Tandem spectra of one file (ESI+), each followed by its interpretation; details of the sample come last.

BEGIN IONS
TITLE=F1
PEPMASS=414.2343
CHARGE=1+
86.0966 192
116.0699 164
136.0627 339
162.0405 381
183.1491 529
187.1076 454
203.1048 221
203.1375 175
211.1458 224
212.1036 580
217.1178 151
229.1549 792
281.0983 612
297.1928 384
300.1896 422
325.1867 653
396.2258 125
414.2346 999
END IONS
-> Likely formula C18H31N5O6 ([M+H]+, ion C18H32N5O6+). Class: Polypeptides. Estimated probability 0.96. tR 2.1 min.
Chance of each structure for C18H31N5O6 [M+H]+: CCC(C)C(NC(=O)C1CCCN1C(=O)C(N)CC(N)=O)C(=O)NC(C)C(=O)O (in silico) 0.05; CC(C)CC(NC(=O)C1CCCN1C(=O)CNC(=O)CN)C(=O)NC(C)C(=O)O 0.04; CC(C)CC(NC(=O)C1CCCN1C(=O)C(N)CC(N)=O)C(=O)NC(C)C(=O)O (in silico) 0.03; something else 0.88
Fragment ions: 86.0966: C5H12N+; 116.0699: C5H10NO2+; 136.0627: C5H6N5+; 183.1491: C10H19N2O+; 187.1076: C8H15N2O3+; 211.1458: C11H19N2O2+; 212.1036: C9H14N3O3+; 217.1178: C9H17N2O4+; 229.1549: C11H21N2O3+; 297.1928: C14H25N4O3+; 325.1867: C15H25N4O4+ loss of C3H7NO2; 396.2258: C18H30N5O5+ loss of H2O; 414.2346: C18H32N5O6+ (precursor)

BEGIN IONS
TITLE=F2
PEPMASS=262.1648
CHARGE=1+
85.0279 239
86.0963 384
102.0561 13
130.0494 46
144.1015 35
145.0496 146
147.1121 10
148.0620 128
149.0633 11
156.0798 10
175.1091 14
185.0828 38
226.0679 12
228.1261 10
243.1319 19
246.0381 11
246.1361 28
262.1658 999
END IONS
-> CAR 5:0;O, C12H23NO5, [M+H]+; acylcarnitine by its class-specific fragments. tR 1.1 min.
Fragment ions: 85.0279: C4H5O2+; 86.0963: C5H12N+; 130.0494: C5H8NO3+; 144.1015: C7H14NO2+; 145.0496: C6H9O4+; 148.0620: C5H10NO4+; 185.0828: C9H13O4+ loss of C3H11NO; 246.1361: C11H20NO5+ loss of CH4; 262.1658: C12H24NO5+ (precursor)

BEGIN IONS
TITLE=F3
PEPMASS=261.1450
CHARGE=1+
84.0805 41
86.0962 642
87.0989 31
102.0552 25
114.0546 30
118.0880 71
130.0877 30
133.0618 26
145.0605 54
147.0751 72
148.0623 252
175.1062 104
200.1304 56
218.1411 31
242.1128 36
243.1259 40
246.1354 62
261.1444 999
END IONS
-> Likely formula C11H20N2O5 ([M+H]+, ion C11H21N2O5+). Class: Carboxylic acids and derivatives. Estimated probability 0.98. tR 1.0 min.
Chance of each structure for C11H20N2O5 [M+H]+: Leu-Glu, CC(C)CC(N)C(=O)NC(CCC(=O)O)C(=O)O 0.07; Isoleucylglutamate, CCC(C)C(N)C(=O)NC(CCC(=O)O)C(=O)O 0.03; something else 0.90
Fragment ions: 84.0805: C5H10N+; 86.0962: C5H12N+; 114.0546: C5H8NO2+; 118.0880: C5H12NO2+; 130.0877: C6H12NO2+; 133.0618: C4H9N2O3+; 145.0605: C5H9N2O3+; 147.0751: C5H11N2O3+; 148.0623: C5H10NO4+; 175.1062: C7H15N2O3+ loss of C4H6O2; 200.1304: C10H18NO3+ loss of CH3NO2; 218.1411: C10H20NO4+ loss of HNCO; 261.1444: C11H21N2O5+ (precursor)

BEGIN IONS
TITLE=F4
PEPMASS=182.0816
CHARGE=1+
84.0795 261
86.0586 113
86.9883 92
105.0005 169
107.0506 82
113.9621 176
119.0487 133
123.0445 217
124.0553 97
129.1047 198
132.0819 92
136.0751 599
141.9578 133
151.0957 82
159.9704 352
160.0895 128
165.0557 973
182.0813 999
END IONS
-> Likely formula C9H11NO3 ([M+H]+, ion C9H12NO3+). Estimated probability 0.99. tR 0.9 min.
Chance of each structure for C9H11NO3 [M+H]+: Tyrosine, NC(Cc1ccc(O)cc1)C(=O)O 0.34; 2-[(2-hydroxyphenyl)methylamino]acetic acid, O=C(O)CNCc1ccccc1O 0.03; something else 0.63
Fragment ions: 84.0795: C5H10N+ loss of C4H2O3; 86.0586: C4H8NO+ loss of C5H4O2; 107.0506: C7H7O+ loss of C2H5NO2; 119.0487: C8H7O+ loss of CH5NO2; 123.0445: C7H7O2+ loss of C2H5NO; 136.0751: C8H10NO+ loss of CH2O2; 165.0557: C9H9O3+ loss of NH3; 182.0813: C9H12NO3+ (precursor)

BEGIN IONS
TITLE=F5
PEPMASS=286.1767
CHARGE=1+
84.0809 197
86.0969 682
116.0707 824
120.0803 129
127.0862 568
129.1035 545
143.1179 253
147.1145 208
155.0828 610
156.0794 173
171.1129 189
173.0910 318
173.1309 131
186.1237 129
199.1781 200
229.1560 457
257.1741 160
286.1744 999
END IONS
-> Likely formula C13H23N3O4 ([M+H]+, ion C13H24N3O4+). Class: Polypeptides. Estimated probability 0.94. tR 2.1 min.
Chance of each structure for C13H23N3O4 [M+H]+: Gly-Pro-Leu, CC(C)CC(NC(=O)C1CCCN1C(=O)CN)C(=O)O 0.22; Gly-Pro-Ile, CCC(C)C(NC(=O)C1CCCN1C(=O)CN)C(=O)O 0.22; something else 0.56
Fragment ions: 84.0809: C5H10N+; 86.0969: C5H12N+; 116.0707: C5H10NO2+; 120.0803: C8H10N+; 127.0862: C6H11N2O+; 129.1035: C6H13N2O+; 143.1179: C7H15N2O+; 147.1145: C6H15N2O2+; 155.0828: C7H11N2O2+; 156.0794: C11H10N+; 171.1129: C8H15N2O2+; 173.0910: C7H13N2O3+; 186.1237: C8H16N3O2+; 229.1560: C11H21N2O3+ loss of C2H3NO; 286.1744: C13H24N3O4+ (precursor)

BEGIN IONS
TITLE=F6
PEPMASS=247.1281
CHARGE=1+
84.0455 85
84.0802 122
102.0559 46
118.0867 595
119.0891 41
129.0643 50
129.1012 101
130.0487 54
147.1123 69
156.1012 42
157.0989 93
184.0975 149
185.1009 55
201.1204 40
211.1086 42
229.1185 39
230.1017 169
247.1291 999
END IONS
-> Likely formula C10H18N2O5 ([M+H]+, ion C10H19N2O5+). Estimated probability 0.98. tR 1.2 min.
Chance of each structure for C10H18N2O5 [M+H]+: gamma-glutamylvaline, CC(C)C(NC(=O)CCC(N)C(=O)O)C(=O)O 0.19; 2-amino-5-[[(1S)-1-carboxybutyl]amino]-5-oxopentanoic acid, CCCC(NC(=O)CCC(N)C(=O)O)C(=O)O 0.07; something else 0.74
Fragment ions: 84.0455: C4H6NO+; 84.0802: C5H10N+; 102.0559: C4H8NO2+; 118.0867: C5H12NO2+; 129.1012: C6H13N2O+; 130.0487: C5H8NO3+; 147.1123: C6H15N2O2+; 156.1012: C8H14NO2+ loss of C2H5NO3; 157.0989: C7H13N2O2+ loss of C3H6O3; 184.0975: C9H14NO3+ loss of CH5NO2; 211.1086: C10H15N2O3+ loss of 2 H2O; 229.1185: C10H17N2O4+ loss of H2O; 230.1017: C10H16NO5+ loss of NH3; 247.1291: C10H19N2O5+ (precursor)

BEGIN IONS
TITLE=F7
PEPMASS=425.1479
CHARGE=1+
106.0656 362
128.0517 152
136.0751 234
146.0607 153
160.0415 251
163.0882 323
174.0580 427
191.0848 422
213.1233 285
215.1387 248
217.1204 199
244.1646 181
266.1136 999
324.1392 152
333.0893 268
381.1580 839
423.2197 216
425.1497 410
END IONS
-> Likely formula C18H24N4O6S ([M+H]+, ion C18H25N4O6S+). Class: Carboxylic acids and derivatives. Estimated probability 0.96. tR 2.1 min.
Fragment ions: 106.0656: C7H8N+; 128.0517: C6H10NS+; 136.0751: C8H10NO+; 146.0607: C9H8NO+; 163.0882: C9H11N2O+; 174.0580: C7H12NO2S+; 213.1233: C10H17N2O3+; 215.1387: C10H19N2O3+; 266.1136: C12H16N3O4+; 324.1392: C15H22N3O3S+; 381.1580: C17H25N4O4S+ loss of CO2; 425.1497: C18H25N4O6S+ (precursor)

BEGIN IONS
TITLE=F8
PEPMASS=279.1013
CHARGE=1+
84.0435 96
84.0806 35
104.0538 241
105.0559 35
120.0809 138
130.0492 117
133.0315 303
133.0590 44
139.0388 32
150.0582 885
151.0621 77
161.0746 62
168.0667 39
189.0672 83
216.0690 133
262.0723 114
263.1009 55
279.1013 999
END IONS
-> [M+H]+ of C10H18N2O5S. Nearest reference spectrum gamma-Glutamylmethionine, CSCCC(N=C(O)CCC(N)C(=O)O)C(=O)O; the fit is partial, so an isomer is as likely. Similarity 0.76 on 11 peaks. tR 1.2 min.
Fragment ions: 84.0435: C4H6NO+; 104.0538: C4H10NS+; 130.0492: C5H8NO3+; 133.0315: C5H9O2S+; 150.0582: C5H12NO2S+; 168.0667: C8H10NO3+; 216.0690: C9H14NO3S+ loss of CH5NO2; 262.0723: C10H16NO5S+ loss of NH3; 279.1013: C10H19N2O5S+ (precursor)

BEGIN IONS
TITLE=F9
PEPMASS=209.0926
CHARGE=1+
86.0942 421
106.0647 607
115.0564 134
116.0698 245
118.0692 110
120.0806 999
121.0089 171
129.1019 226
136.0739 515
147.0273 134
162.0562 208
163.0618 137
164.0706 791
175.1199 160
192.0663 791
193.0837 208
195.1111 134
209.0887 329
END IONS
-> The ion is C10H13N2O3+. Estimated probability 0.99. tR 2.0 min.
Chance of each structure for C10H12N2O3 [M+H]+: 2-[[(2S)-2-amino-2-phenylacetyl]amino]acetic acid, NC(C(=O)NCC(=O)O)c1ccccc1 0.13; something else 0.87
Fragment ions: 106.0647: C7H8N+; 116.0698: C5H10NO2+ loss of C5H3NO; 120.0806: C8H10N+ loss of C2H3NO3; 162.0562: C9H8NO2+ loss of CH5NO; 164.0706: C9H10NO2+ loss of CH3NO; 192.0663: C10H10NO3+ loss of NH3

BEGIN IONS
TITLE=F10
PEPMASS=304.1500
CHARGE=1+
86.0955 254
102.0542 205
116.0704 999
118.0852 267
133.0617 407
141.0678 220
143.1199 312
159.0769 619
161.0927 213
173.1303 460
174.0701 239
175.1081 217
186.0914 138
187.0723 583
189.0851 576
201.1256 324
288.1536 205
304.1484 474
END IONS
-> Likely formula C12H21N3O6 ([M+H]+, ion C12H22N3O6+). Estimated probability 0.98. tR 1.1 min.
Fragment ions: 86.0955: C5H12N+; 102.0542: C4H8NO2+; 116.0704: C5H10NO2+; 118.0852: C5H12NO2+; 133.0617: C4H9N2O3+; 141.0678: C6H9N2O2+; 159.0769: C6H11N2O3+; 161.0927: C6H13N2O3+; 173.1303: C8H17N2O2+; 175.1081: C7H15N2O3+; 187.0723: C7H11N2O4+; 201.1256: C9H17N2O3+; 304.1484: C12H22N3O6+ (precursor)

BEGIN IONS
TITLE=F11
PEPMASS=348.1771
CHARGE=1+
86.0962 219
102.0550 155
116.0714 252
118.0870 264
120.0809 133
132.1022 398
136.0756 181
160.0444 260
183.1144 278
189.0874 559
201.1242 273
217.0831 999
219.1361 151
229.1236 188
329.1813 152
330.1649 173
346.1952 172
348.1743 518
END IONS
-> Likely formula C14H25N3O7 ([M+H]+, ion C14H26N3O7+). Estimated probability 0.94. tR 1.9 min.
Fragment ions: 86.0962: C5H12N+; 102.0550: C4H8NO2+; 116.0714: C5H10NO2+; 118.0870: C5H12NO2+; 120.0809: C8H10N+; 132.1022: C6H14NO2+; 136.0756: C8H10NO+; 183.1144: C9H15N2O2+; 189.0874: C7H13N2O4+; 201.1242: C9H17N2O3+; 217.0831: C8H13N2O5+; 219.1361: C9H19N2O4+; 330.1649: C14H24N3O6+ loss of H2O; 348.1743: C14H26N3O7+ (precursor)

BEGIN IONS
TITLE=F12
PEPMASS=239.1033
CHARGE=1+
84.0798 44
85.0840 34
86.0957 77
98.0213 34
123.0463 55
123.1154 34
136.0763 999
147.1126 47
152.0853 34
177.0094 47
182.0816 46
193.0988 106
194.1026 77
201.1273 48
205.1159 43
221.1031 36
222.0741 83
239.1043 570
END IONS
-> Likely formula C11H14N2O4 ([M+H]+, ion C11H15N2O4+). Class: Carboxylic acids and derivatives. Estimated probability 0.95. tR 1.1 min.
Chance of each structure for C11H14N2O4 [M+H]+: NC(Cc1ccccc1O)C(=O)NCC(=O)O (in silico) 0.08; Gly-Tyr, NCC(=O)NC(Cc1ccc(O)cc1)C(=O)O 0.03; something else 0.89
Fragment ions: 84.0798: C5H10N+; 86.0957: C5H12N+; 136.0763: C8H10NO+; 182.0816: C9H12NO3+ loss of C2H3NO; 193.0988: C10H13N2O2+ loss of CH2O2; 239.1043: C11H15N2O4+ (precursor)

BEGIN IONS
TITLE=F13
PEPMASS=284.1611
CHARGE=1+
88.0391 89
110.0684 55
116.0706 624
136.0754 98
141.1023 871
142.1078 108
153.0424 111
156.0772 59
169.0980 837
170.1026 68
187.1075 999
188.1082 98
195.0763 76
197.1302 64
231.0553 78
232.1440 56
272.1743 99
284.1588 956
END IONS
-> Likely formula C13H21N3O4 ([M+H]+, ion C13H22N3O4+). Estimated probability 0.91. tR 1.6 min.
Chance of each structure for C13H21N3O4 [M+H]+: Ala-Pro-Pro, CC(N)C(=O)N1CCCC1C(=O)N1CCCC1C(=O)O 0.33; Pro-Ala-Pro, CC(NC(=O)C1CCCN1)C(=O)N1CCCC1C(=O)O 0.06; something else 0.61
Fragment ions: 88.0391: C3H6NO2+; 116.0706: C5H10NO2+; 136.0754: C8H10NO+; 141.1023: C7H13N2O+; 156.0772: C6H10N3O2+; 169.0980: C8H13N2O2+; 187.1075: C8H15N2O3+ loss of C5H7NO; 195.0763: C9H11N2O3+ loss of C4H11NO; 197.1302: C10H17N2O2+ loss of C3H5NO2; 284.1588: C13H22N3O4+ (precursor)

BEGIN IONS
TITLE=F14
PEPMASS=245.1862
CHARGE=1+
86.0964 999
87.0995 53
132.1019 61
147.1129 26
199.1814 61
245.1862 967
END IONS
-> Leucylleucine, C12H24N2O3, [M+H]+, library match (level 2). SMILES CC(C)CC(N)C(=O)NC(CC(C)C)C(=O)O Ambiguous: H-Leu-Ile-OH (CCC(C)C(NC(=O)C(N)CC(C)C)C(=O)O) fits too. Class: Organic acids and derivatives > Carboxylic acids and derivatives. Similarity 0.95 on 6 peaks. tR 2.1 min.
Fragment ions: 86.0964: C5H12N+; 132.1019: C6H14NO2+; 147.1129: C6H15N2O2+ loss of C6H10O; 199.1814: C11H23N2O+ loss of CH2O2; 245.1862: C12H25N2O3+ (precursor)

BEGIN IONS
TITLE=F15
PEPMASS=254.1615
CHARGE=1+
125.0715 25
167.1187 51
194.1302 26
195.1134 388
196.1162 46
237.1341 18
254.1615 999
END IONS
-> Likely formula C11H19N5O2 ([M+H]+, ion C11H20N5O2+). Class: Carboxylic acids and derivatives. Estimated probability 0.96. tR 1.6 min.
Chance of each structure for C11H19N5O2 [M+H]+: Verpacamide A, NC(N)=NCCCC1NC(=O)C2CCCN2C1=O 0.59; something else 0.41
Fragment ions: 125.0715: C6H9N2O+; 167.1187: C9H15N2O+ loss of C2H5N3O; 194.1302: C10H16N3O+ loss of CH4N2O; 195.1134: C10H15N2O2+ loss of CH5N3; 237.1341: C11H17N4O2+ loss of NH3; 254.1615: C11H20N5O2+ (precursor)

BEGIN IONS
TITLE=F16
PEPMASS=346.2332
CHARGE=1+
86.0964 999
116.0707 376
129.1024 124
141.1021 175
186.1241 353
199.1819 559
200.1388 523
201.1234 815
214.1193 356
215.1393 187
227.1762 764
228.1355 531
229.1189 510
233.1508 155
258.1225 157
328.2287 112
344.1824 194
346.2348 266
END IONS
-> Likely formula C16H31N3O5 ([M+H]+, ion C16H32N3O5+). Estimated probability 0.98. tR 2.2 min.
Fragment ions: 86.0964: C5H12N+; 116.0707: C5H10NO2+; 129.1024: C6H13N2O+; 141.1021: C7H13N2O+; 186.1241: C8H16N3O2+; 199.1819: C11H23N2O+; 200.1388: C9H18N3O2+; 201.1234: C9H17N2O3+; 214.1193: C9H16N3O3+; 215.1393: C10H19N2O3+; 227.1762: C12H23N2O2+; 228.1355: C10H18N3O3+; 229.1189: C10H17N2O4+; 233.1508: C10H21N2O4+; 346.2348: C16H32N3O5+ (precursor)

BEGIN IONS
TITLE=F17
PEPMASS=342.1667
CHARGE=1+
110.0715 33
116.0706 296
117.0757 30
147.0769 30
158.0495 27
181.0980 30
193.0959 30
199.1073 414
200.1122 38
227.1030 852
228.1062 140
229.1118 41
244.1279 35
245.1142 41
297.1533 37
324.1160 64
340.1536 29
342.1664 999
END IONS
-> Likely formula C15H23N3O6 ([M+H]+, ion C15H24N3O6+). Estimated probability 0.93. tR 1.7 min.
Chance of each structure for C15H23N3O6 [M+H]+: Pro-Glu-Pro, O=C(O)CCC(NC(=O)C1CCCN1)C(=O)N1CCCC1C(=O)O 0.24; something else 0.76
Fragment ions: 116.0706: C5H10NO2+; 199.1073: C9H15N2O3+; 227.1030: C10H15N2O4+; 244.1279: C10H18N3O4+ loss of C5H6O2; 245.1142: C10H17N2O5+ loss of C5H7NO; 342.1664: C15H24N3O6+ (precursor)

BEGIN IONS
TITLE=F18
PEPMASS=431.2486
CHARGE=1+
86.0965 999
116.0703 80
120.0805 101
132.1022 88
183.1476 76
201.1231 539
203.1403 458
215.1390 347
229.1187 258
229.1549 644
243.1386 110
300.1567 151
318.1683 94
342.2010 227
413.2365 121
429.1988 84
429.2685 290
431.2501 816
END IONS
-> Likely formula C19H34N4O7 ([M+H]+, ion C19H35N4O7+). Estimated probability 0.97. tR 2.5 min.
Fragment ions: 86.0965: C5H12N+; 116.0703: C5H10NO2+; 120.0805: C8H10N+; 132.1022: C6H14NO2+; 183.1476: C10H19N2O+; 201.1231: C9H17N2O3+; 203.1403: C9H19N2O3+; 215.1390: C10H19N2O3+; 229.1187: C10H17N2O4+; 229.1549: C11H21N2O3+; 243.1386: C16H19O2+; 342.2010: C16H28N3O5+ loss of C3H7NO2; 413.2365: C19H33N4O6+ loss of H2O; 431.2501: C19H35N4O7+ (precursor)

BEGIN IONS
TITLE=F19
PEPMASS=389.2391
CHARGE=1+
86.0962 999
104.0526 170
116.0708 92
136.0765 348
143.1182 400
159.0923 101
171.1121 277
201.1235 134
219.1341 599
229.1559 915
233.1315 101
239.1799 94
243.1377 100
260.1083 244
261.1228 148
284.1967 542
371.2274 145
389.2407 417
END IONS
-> Likely formula C17H32N4O6 ([M+H]+, ion C17H33N4O6+). Estimated probability 0.97. tR 2.5 min.
Fragment ions: 86.0962: C5H12N+; 116.0708: C5H10NO2+; 136.0765: C8H10NO+; 143.1182: C7H15N2O+; 159.0923: C10H11N2+; 171.1121: C8H15N2O2+; 201.1235: C9H17N2O3+; 219.1341: C9H19N2O4+; 229.1559: C11H21N2O3+; 261.1228: C14H17N2O3+; 284.1967: C14H26N3O3+; 371.2274: C17H31N4O5+ loss of H2O; 389.2407: C17H33N4O6+ (precursor)

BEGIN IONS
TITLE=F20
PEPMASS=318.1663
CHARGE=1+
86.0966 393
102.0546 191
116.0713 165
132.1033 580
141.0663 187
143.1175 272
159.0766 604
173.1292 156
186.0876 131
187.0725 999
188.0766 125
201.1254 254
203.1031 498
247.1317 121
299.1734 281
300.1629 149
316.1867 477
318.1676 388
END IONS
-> Likely formula C13H23N3O6 ([M+H]+, ion C13H24N3O6+). Estimated probability 0.98. tR 1.9 min.
Fragment ions: 86.0966: C5H12N+; 102.0546: C4H8NO2+; 116.0713: C5H10NO2+; 132.1033: C6H14NO2+; 141.0663: C6H9N2O2+; 143.1175: C7H15N2O+; 159.0766: C6H11N2O3+; 173.1292: C8H17N2O2+; 186.0876: C7H12N3O3+; 187.0725: C7H11N2O4+; 201.1254: C9H17N2O3+; 203.1031: C8H15N2O4+; 318.1676: C13H24N3O6+ (precursor)

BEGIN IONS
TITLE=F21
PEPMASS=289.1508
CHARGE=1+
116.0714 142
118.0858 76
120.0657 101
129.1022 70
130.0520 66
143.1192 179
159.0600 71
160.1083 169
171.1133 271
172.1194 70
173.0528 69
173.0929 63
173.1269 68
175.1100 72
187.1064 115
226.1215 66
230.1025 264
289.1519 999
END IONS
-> Likely formula C11H20N4O5 ([M+H]+, ion C11H21N4O5+). Class: Carboxylic acids and derivatives. Estimated probability 0.94. tR 0.9 min.
Chance of each structure for C11H20N4O5 [M+H]+: N=C(N)NCCCCC(=O)NC(CCC(=O)O)C(=O)O (in silico) 0.10; something else 0.90
Fragment ions: 116.0714: C5H10NO2+; 118.0858: C5H12NO2+; 120.0657: C4H10NO3+; 129.1022: C6H13N2O+; 143.1192: C7H15N2O+; 160.1083: C6H14N3O2+; 171.1133: C8H15N2O2+; 173.0929: C7H13N2O3+; 187.1064: C8H15N2O3+; 226.1215: C10H16N3O3+ loss of CH5NO2; 230.1025: C10H16NO5+ loss of CH5N3; 289.1519: C11H21N4O5+ (precursor)

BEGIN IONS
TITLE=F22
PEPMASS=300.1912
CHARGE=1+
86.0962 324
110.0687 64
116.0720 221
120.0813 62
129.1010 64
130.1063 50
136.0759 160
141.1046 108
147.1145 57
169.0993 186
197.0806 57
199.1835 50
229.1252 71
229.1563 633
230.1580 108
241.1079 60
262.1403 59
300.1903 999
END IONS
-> Likely formula C14H25N3O4 ([M+H]+, ion C14H26N3O4+). Estimated probability 0.93. tR 2.0 min.
Chance of each structure for C14H25N3O4 [M+H]+: Ala-Pro-Ile, CCC(C)C(NC(=O)C1CCCN1C(=O)C(C)N)C(=O)O 0.14; Ala-Pro-Leu, CC(C)CC(NC(=O)C1CCCN1C(=O)C(C)N)C(=O)O 0.07; something else 0.79
Fragment ions: 86.0962: C5H12N+; 116.0720: C5H10NO2+; 120.0813: C8H10N+; 129.1010: C6H13N2O+; 136.0759: C8H10NO+; 147.1145: C6H15N2O2+; 169.0993: C8H13N2O2+; 197.0806: C10H13O4+; 229.1563: C11H21N2O3+ loss of C3H5NO; 300.1903: C14H26N3O4+ (precursor)

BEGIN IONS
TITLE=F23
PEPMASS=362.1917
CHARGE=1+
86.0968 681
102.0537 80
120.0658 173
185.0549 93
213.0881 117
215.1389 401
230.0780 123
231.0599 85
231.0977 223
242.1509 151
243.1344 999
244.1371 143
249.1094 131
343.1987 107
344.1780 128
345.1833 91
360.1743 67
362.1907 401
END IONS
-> Likely formula C15H27N3O7 ([M+H]+, ion C15H28N3O7+). Class: Polypeptides. Estimated probability 0.97. tR 1.8 min.
Fragment ions: 86.0968: C5H12N+; 102.0537: C4H8NO2+; 120.0658: C4H10NO3+; 185.0549: C7H9N2O4+; 213.0881: C9H13N2O4+; 215.1389: C10H19N2O3+; 230.0780: C8H12N3O5+; 231.0599: C8H11N2O6+; 231.0977: C9H15N2O5+; 242.1509: C11H20N3O3+; 243.1344: C11H19N2O4+; 249.1094: C9H17N2O6+; 362.1907: C15H28N3O7+ (precursor)

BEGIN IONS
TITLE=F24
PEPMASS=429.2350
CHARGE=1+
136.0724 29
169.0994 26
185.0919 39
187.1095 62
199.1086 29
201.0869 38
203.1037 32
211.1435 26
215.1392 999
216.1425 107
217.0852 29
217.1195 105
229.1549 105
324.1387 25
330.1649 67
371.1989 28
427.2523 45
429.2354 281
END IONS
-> Likely formula C19H32N4O7 ([M+H]+, ion C19H33N4O7+). Estimated probability 0.92. tR 2.0 min.
Chance of each structure for C19H32N4O7 [M+H]+: CC(C)C(N)C(=O)NC(CC(=O)O)C(=O)N1CCCC1C(=O)NC(C(=O)O)C(C)C (in silico) 0.06; CC(C)C(NC(=O)C1CCCN1C(=O)C(NC(=O)C(N)CC(=O)O)C(C)C)C(=O)O (in silico) 0.06; something else 0.88
Fragment ions: 187.1095: C8H15N2O3+; 215.1392: C10H19N2O3+; 217.1195: C9H17N2O4+; 229.1549: C11H21N2O3+; 330.1649: C14H24N3O6+ loss of C5H9NO; 429.2354: C19H33N4O7+ (precursor)

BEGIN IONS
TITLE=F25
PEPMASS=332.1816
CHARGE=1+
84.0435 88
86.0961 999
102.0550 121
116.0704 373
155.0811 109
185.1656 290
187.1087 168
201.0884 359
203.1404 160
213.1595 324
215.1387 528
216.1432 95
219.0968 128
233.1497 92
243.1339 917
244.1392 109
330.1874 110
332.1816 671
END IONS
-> Likely formula C14H25N3O6 ([M+H]+, ion C14H26N3O6+). Estimated probability 0.95. tR 1.9 min.
Fragment ions: 84.0435: C4H6NO+; 86.0961: C5H12N+; 102.0550: C4H8NO2+; 116.0704: C5H10NO2+; 155.0811: C7H11N2O2+; 185.1656: C10H21N2O+; 187.1087: C8H15N2O3+; 201.0884: C8H13N2O4+; 203.1404: C9H19N2O3+; 213.1595: C11H21N2O2+; 215.1387: C10H19N2O3+; 219.0968: C8H15N2O5+; 233.1497: C10H21N2O4+ loss of C4H5NO2; 243.1339: C11H19N2O4+ loss of C3H7NO2; 332.1816: C14H26N3O6+ (precursor)

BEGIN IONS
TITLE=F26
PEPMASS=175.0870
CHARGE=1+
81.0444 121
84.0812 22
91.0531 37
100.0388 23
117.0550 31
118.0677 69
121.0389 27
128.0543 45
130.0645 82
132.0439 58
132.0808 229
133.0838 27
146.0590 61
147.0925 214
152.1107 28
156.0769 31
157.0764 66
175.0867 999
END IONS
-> The ion is C10H11N2O+. Estimated probability 0.99. tR 2.1 min.
Fragment ions: 81.0444: C4H5N2+ loss of C6H6O; 91.0531: C7H7+ loss of C3H4N2O; 121.0389: C6H5N2O+ loss of C4H6; 130.0645: C9H8N+ loss of CH3NO; 132.0439: C8H6NO+ loss of C2H5N; 132.0808: C9H10N+ loss of HNCO; 146.0590: C9H8NO+ loss of CH3N; 147.0925: C9H11N2+ loss of CO; 157.0764: C10H9N2+ loss of H2O; 175.0867: C10H11N2O+ (precursor)

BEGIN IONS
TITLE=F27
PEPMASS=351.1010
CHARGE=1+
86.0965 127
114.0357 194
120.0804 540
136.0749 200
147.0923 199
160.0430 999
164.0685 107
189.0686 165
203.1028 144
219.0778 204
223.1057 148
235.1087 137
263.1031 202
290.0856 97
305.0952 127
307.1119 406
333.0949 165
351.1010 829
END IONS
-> Likely formula C16H18N2O5S ([M+H]+, ion C16H19N2O5S+). Estimated probability 0.95. tR 2.0 min.
Chance of each structure for C16H18N2O5S [M+H]+: penicillin v, CC1(C)SC2C(NC(=O)COc3ccccc3)C(=O)N2C1C(=O)O 0.08; Penicillin X, CC1(C)SC2C(NC(=O)Cc3ccc(O)cc3)C(=O)N2C1C(=O)O 0.06; CC1CSC2C(NC(=O)C(O)c3ccccc3)C(=O)N2C1C(=O)O 0.03; something else 0.83
Fragment ions: 86.0965: C5H12N+; 120.0804: C8H10N+; 136.0749: C8H10NO+; 147.0923: C9H11N2+; 160.0430: C6H10NO2S+; 203.1028: C8H15N2O4+; 223.1057: C11H15N2O3+; 235.1087: C12H15N2O3+; 263.1031: C13H15N2O4+ loss of C3H4OS; 290.0856: C15H16NO3S+ loss of CH3NO2; 305.0952: C15H17N2O3S+ loss of CH2O2; 307.1119: C15H19N2O3S+ loss of CO2; 351.1010: C16H19N2O5S+ (precursor)

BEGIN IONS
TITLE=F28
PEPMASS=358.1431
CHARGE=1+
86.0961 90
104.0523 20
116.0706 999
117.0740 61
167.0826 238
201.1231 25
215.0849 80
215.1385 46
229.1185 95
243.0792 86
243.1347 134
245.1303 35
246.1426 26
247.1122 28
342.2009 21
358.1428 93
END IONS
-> Likely formula C15H23N3O5S ([M+H]+, ion C15H24N3O5S+). Estimated probability 0.90. tR 2.4 min.
Chance of each structure: CSCCC(NC(=O)C1CCC(=O)N1)C(=O)N1CCCC1C(=O)O as [M+H]+ (in silico) 0.21; Glu-Met-Pro, CSCCC(NC(=O)C(N)CCC(=O)O)C(=O)N1CCCC1C(=O)O as [M+H-H2O]+ 0.05; something else 0.74
Fragment ions: 86.0961: C5H12N+; 116.0706: C5H10NO2+; 167.0826: C8H11N2O2+; 215.0849: C9H15N2O2S+; 215.1385: C10H19N2O3+; 229.1185: C10H17N2O4+; 243.1347: C11H19N2O4+; 358.1428: C15H24N3O5S+ (precursor)

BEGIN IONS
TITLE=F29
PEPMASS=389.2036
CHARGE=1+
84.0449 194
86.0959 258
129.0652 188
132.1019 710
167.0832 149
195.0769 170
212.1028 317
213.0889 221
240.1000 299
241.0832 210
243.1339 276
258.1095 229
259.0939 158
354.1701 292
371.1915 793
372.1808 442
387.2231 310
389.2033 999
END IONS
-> Likely formula C16H28N4O7 ([M+H]+, ion C16H29N4O7+). Estimated probability 0.99. tR 1.9 min.
Fragment ions: 84.0449: C4H6NO+; 86.0959: C5H12N+; 129.0652: C5H9N2O2+; 132.1019: C6H14NO2+; 167.0832: C8H11N2O2+; 195.0769: C9H11N2O3+; 212.1028: C9H14N3O3+; 213.0889: C9H13N2O4+; 241.0832: C10H13N2O5+; 243.1339: C11H19N2O4+; 258.1095: C10H16N3O5+; 259.0939: C10H15N2O6+; 354.1701: C16H24N3O6+ loss of H2O + NH3; 371.1915: C16H27N4O6+ loss of H2O; 372.1808: C16H26N3O7+ loss of NH3; 389.2033: C16H29N4O7+ (precursor)

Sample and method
Sample origin: Mus musculus
Instrument: maXis
Preparation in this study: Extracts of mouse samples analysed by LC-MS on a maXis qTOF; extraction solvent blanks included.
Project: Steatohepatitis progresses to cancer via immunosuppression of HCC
